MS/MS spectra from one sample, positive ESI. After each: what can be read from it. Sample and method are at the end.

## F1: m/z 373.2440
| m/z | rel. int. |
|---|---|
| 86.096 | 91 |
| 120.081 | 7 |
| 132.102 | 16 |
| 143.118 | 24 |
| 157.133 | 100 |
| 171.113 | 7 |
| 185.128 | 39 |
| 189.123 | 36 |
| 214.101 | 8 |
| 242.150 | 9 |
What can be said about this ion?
C17H33N4O5+; most likely C17H32N4O5 as [M+H]+. No structure assigned. Likely class: Polypeptides. It comes off at 2.2 min.

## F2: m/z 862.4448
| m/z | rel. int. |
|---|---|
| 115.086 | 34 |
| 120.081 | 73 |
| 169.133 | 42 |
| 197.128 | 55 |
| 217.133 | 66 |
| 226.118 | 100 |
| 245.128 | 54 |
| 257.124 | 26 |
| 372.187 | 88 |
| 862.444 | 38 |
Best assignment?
C43H60N9O10+; most likely C43H59N9O10 as [M+H]+. No structure assigned. It comes off at 2.5 min.
Chance of each structure for C43H59N9O10 [M+H]+: CC(C)C(N)C(=O)N1CCCC1C(=O)NC(Cc1ccccc1)C(=O)NC(Cc1ccccc1)C(=O)N1CCCC1C(=O)NC(CCC(N)=O)C(=O)NC(CCC(N)=O)C(=O)O (in silico), p=0.21 | not listed, p=0.79

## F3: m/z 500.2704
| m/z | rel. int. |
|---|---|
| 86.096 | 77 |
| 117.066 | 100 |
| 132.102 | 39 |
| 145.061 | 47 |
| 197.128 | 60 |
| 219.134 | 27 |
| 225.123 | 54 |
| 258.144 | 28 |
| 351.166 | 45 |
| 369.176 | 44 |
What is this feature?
C22H38N5O8+; most likely C22H37N5O8 as [M+H]+. No structure assigned. It comes off at 2.6 min.

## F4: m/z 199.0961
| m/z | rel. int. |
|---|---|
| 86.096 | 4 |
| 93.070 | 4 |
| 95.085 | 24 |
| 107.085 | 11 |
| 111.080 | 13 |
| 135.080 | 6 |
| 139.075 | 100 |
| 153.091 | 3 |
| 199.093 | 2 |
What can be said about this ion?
C10H15O4+; most likely C10H14O4 as [M+H]+. No structure assigned. It comes off at 2.6 min.

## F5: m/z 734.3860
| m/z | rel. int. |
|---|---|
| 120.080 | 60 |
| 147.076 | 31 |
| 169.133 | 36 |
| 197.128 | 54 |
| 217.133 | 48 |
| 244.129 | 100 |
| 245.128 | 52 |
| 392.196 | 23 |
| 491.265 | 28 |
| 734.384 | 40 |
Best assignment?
C38H52N7O8+; most likely C38H51N7O8 as [M+H]+. No structure assigned. It comes off at 2.6 min.
Chance of each structure for C38H51N7O8 [M+H]+: CC(C)C(N)C(=O)N1CCCC1C(=O)NC(Cc1ccccc1)C(=O)NC(Cc1ccccc1)C(=O)N1CCCC1C(=O)NC(CCC(N)=O)C(=O)O (in silico), p=0.21 | not listed, p=0.79

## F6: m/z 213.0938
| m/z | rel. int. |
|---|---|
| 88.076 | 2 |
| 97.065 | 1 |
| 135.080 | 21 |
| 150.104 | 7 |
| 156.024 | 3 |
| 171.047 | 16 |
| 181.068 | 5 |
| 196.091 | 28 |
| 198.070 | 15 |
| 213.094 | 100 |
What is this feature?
C11H17O2S+; most likely C11H16O2S as [M+H]+. No structure assigned. It comes off at 2.7 min.

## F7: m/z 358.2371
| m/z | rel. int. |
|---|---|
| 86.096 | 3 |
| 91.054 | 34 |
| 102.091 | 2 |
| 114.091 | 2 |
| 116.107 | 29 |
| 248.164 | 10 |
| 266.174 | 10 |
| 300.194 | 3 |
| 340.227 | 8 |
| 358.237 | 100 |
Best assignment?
Ion formula C22H32NO3+; adduct and structure open. Likely class: Benzene and substituted derivatives. It comes off at 2.8 min.

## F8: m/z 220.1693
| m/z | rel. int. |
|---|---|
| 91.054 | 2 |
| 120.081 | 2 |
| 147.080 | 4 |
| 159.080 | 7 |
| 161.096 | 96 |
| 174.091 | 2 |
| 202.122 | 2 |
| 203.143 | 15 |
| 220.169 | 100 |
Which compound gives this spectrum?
Ion formula C14H22NO+; adduct and structure open. It comes off at 2.8 min.

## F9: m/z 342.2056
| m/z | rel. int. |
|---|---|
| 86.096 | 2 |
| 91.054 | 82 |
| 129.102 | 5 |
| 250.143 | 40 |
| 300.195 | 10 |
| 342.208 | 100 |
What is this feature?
Ion formula C21H28NO3+; adduct and structure open. It comes off at 2.8 min.

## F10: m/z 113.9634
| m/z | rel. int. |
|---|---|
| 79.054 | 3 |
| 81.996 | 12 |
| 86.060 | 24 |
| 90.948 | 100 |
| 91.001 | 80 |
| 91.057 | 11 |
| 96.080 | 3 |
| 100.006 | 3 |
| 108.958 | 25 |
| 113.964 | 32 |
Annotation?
Unknown. It comes off at 2.8 min.

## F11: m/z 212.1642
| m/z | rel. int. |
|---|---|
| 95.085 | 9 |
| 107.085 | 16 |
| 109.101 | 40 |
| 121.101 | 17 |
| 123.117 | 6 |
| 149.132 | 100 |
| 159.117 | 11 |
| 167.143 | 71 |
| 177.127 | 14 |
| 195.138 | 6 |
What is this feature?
Ion formula C12H22NO2+; adduct and structure open. It comes off at 3.0 min.

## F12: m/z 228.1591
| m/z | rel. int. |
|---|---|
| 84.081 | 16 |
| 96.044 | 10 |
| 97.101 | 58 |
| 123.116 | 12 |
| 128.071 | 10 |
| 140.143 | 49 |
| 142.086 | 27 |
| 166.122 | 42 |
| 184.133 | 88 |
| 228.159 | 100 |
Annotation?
Ion formula C12H22NO3+; adduct and structure open. It comes off at 3.0 min.

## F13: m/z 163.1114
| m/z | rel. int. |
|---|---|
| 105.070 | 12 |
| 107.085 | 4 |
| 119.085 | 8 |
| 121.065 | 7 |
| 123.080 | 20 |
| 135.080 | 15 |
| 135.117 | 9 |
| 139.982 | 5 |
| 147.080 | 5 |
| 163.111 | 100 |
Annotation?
Ion formula C11H15O+; adduct and structure open. It comes off at 3.0 min.

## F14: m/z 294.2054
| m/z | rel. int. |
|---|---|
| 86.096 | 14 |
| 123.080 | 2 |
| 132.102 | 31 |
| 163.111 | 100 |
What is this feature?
C17H28NO3+; most likely C17H27NO3 as [M+H]+. No structure assigned. It comes off at 3.1 min.

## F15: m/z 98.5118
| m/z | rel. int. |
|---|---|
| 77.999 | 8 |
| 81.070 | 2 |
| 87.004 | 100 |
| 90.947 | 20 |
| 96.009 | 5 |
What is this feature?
Unassigned. It comes off at 3.1 min.

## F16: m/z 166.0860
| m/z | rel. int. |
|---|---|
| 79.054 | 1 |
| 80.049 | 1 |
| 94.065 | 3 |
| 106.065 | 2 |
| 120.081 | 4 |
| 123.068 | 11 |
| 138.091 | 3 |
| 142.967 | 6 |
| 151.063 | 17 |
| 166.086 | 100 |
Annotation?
Ion formula C9H12NO2+; adduct and structure open. It comes off at 3.2 min.

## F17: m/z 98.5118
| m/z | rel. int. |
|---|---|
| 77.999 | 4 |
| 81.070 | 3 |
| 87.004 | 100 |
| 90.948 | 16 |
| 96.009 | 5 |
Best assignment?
No confident match or formula. It comes off at 3.2 min.

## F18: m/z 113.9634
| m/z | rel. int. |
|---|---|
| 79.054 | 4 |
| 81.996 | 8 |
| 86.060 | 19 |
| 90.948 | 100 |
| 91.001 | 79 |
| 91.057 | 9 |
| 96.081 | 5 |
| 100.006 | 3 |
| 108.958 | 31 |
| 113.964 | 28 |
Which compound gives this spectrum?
Unassigned. It comes off at 3.2 min.

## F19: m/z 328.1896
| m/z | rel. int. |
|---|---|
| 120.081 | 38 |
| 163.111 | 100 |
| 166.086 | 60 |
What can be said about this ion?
Ion formula C20H26NO3+; adduct and structure open. It comes off at 3.2 min.

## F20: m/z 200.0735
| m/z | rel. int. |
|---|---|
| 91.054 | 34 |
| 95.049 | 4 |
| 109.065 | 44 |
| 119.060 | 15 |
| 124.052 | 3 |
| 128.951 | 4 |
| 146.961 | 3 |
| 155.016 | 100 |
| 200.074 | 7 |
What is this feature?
Ion formula C9H14NO2S+; adduct and structure open. Likely class: Benzene and substituted derivatives. It comes off at 3.3 min.

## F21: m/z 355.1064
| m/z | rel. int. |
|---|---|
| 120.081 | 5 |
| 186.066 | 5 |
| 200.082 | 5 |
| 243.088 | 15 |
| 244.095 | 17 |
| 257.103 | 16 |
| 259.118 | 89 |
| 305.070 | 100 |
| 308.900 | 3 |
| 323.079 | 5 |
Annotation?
C14H19N4O5S+; most likely C14H18N4O5S as [M+H]+. No structure assigned. It comes off at 3.3 min.

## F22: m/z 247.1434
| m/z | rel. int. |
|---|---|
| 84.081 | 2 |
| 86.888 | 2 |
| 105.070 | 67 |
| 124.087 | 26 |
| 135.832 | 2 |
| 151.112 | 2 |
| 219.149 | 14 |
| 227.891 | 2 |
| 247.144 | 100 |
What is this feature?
Ion formula C14H19N2O2+; adduct and structure open. It comes off at 3.3 min.

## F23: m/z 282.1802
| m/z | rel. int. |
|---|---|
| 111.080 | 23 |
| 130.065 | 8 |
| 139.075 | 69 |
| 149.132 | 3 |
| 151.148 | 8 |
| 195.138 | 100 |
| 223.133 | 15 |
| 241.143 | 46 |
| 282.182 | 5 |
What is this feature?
Ion C14H24N3O3+; neutral C14H23N3O3, RDBE 5; structure open. It comes off at 3.4 min.

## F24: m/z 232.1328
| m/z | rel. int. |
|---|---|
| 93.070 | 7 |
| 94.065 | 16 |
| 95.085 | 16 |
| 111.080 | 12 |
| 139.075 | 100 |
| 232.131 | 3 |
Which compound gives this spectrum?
C14H18NO2+; most likely C14H17NO2 as [M+H]+. No structure assigned. It comes off at 3.4 min.
Chance of each structure for C14H17NO2 [M+H]+: 6-ethyl-N-phenyl-3,4-dihydro-2H-pyran-5-carboxamide, CCC1=C(C(=O)Nc2ccccc2)CCCO1, p=0.13 | O=C(CC1CCCCC1=O)Nc1ccccc1 (in silico), p=0.10 | not listed, p=0.77

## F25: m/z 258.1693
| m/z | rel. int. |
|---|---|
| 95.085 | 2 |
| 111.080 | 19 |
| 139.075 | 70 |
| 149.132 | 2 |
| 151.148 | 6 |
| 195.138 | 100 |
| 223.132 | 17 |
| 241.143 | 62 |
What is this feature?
Ion formula C13H24NO4+; adduct and structure open. It comes off at 3.4 min.

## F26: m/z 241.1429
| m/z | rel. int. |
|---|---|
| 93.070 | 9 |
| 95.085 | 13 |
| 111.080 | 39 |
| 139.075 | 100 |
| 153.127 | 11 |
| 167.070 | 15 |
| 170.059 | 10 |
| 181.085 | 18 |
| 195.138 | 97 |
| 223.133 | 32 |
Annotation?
Ion formula C13H21O4+; adduct and structure open. It comes off at 3.4 min.

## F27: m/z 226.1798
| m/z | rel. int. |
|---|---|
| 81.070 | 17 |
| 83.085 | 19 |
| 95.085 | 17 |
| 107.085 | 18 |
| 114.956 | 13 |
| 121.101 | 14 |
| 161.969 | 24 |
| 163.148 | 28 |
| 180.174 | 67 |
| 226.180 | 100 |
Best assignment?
Ion formula C13H24NO2+; adduct and structure open. It comes off at 3.4 min.

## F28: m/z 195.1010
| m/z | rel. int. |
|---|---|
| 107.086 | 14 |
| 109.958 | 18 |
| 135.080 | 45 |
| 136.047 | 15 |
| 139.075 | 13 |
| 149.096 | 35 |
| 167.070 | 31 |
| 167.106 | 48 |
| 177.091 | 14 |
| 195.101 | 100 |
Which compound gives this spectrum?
C11H15O3+; most likely C11H14O3 as [M+H]+. No structure assigned. It comes off at 3.5 min.

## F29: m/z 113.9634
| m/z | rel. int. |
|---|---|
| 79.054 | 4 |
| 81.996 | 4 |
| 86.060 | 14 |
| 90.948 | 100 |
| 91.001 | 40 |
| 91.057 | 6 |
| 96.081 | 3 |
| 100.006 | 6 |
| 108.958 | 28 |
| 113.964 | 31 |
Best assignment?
Unassigned. It comes off at 3.5 min.

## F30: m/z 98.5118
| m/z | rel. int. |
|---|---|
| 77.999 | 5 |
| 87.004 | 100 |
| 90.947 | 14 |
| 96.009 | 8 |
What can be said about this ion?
Not annotated. It comes off at 3.6 min.

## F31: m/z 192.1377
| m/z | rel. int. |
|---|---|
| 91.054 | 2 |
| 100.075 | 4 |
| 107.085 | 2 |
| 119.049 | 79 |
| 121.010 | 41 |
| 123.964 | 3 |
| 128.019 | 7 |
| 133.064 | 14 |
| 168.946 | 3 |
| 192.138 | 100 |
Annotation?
Ion formula C12H18NO+; adduct and structure open. Likely class: Benzene and substituted derivatives. It comes off at 3.6 min.

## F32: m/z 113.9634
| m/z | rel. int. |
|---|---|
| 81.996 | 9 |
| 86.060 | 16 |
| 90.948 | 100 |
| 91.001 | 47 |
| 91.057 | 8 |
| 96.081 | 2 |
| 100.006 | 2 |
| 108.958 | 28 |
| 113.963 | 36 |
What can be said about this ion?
No confident match or formula. It comes off at 3.7 min.

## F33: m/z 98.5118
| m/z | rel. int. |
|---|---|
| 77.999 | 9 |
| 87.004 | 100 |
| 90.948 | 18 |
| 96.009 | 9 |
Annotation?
No confident match or formula. It comes off at 3.7 min.

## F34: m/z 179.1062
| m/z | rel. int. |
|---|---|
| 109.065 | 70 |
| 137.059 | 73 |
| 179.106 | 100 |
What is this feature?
Ion formula C11H15O2+; adduct and structure open. It comes off at 3.7 min.

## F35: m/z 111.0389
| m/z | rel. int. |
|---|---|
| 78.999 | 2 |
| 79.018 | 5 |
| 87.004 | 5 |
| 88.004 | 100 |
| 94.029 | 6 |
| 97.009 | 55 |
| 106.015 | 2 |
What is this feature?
No confident match or formula. It comes off at 3.7 min.

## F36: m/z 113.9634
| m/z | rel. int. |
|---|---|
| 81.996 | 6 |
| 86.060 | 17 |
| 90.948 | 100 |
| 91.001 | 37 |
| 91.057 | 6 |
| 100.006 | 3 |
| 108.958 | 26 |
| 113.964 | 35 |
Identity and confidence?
Not annotated. It comes off at 3.7 min.

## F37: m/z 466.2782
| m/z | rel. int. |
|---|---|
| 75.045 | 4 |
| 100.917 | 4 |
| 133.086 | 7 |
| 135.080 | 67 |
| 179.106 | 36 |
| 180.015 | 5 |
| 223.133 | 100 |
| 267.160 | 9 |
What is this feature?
C25H40NO7+; most likely C25H36O7 as [M+NH4]+. No structure assigned. It comes off at 3.9 min.
Chance of each structure for C25H36O7 [M+NH4]+: CC(C)(c1ccc(OCCOCCO)cc1)c1ccc(OCCOCCOCCO)cc1 (in silico), p=0.21 | not listed, p=0.79

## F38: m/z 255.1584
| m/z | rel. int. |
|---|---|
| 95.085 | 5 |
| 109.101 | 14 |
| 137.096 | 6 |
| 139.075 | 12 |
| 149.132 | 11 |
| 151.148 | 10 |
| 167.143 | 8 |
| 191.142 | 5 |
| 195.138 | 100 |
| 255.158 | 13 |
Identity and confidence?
Ion formula C14H23O4+; adduct and structure open. It comes off at 3.9 min.

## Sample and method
Source: Homo sapiens
Acquired on: Q Exactive
Study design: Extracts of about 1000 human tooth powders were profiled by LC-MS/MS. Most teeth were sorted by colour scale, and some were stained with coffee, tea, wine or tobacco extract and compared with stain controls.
Material: tooth powder
Extract: methanol-water (1:1)
Method: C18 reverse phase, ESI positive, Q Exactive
Clinical group: no disease reported
Dataset: phase2 1000 teeth
MassIVE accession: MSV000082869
